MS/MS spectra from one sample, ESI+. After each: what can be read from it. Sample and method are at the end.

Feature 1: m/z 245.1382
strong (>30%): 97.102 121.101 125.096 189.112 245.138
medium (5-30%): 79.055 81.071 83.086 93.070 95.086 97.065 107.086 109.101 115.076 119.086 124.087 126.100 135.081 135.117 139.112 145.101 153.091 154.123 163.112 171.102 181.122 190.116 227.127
The ion is C12H21O5+. Another ion of the same compound would help confirm this. Confidence 0.97. Eluted at 4.1 min.

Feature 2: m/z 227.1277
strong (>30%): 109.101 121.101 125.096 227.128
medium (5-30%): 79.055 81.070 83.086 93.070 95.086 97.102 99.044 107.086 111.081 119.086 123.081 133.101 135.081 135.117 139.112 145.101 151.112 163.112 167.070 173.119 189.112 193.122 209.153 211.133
The ion is C12H19O4+. Possibly formed in the source. Confidence 0.99. Eluted at 4.1 min.

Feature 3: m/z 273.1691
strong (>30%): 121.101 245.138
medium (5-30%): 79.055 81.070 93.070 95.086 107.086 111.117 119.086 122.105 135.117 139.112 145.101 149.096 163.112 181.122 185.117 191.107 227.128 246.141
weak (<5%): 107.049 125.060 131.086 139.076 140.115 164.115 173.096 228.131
Ion C14H25O5+, likely [M+H]+ of C14H24O5; structure open. Confidence 0.97. Eluted at 4.1 min.

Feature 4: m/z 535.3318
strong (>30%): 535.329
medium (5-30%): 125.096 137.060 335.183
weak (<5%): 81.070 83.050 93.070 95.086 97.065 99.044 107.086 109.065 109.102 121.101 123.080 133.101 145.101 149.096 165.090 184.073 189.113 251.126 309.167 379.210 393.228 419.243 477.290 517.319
Best formula C26H40F2N8O2 as [M+H]+; not identified further. Eluted at 4.0 min.

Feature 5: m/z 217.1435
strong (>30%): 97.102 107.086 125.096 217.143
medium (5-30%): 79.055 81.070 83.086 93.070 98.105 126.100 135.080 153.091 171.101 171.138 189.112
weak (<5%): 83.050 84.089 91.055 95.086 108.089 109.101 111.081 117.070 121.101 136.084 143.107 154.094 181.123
The ion is C11H21O4+. Confidence 1.00. Eluted at 4.1 min.

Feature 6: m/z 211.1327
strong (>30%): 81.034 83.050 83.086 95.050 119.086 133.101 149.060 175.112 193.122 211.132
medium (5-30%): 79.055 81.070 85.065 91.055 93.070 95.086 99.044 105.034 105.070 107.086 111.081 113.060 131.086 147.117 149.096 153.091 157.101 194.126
The ion is C12H19O3+. Confidence 1.00. Eluted at 4.1 min.

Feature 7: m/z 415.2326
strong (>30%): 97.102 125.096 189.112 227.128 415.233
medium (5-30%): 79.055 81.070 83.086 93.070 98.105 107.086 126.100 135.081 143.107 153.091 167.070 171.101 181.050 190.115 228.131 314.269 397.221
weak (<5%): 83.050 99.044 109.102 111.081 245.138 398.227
The ion is C21H35O8+. Confidence 0.94. Eluted at 4.1 min.

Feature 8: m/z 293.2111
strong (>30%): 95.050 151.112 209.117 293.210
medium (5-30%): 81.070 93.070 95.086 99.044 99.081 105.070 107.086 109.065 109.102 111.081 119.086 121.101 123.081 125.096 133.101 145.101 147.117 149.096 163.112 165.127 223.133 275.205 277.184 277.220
The ion is C18H29O3+. Confidence 1.00. Eluted at 4.1 min.

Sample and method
Listed for the study as a whole: Homo sapiens, environmental samples
Instrument: Orbitrap (Q-Exactive)
Preparation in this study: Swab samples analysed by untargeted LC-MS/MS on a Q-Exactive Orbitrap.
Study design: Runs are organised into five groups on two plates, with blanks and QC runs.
Material: swab
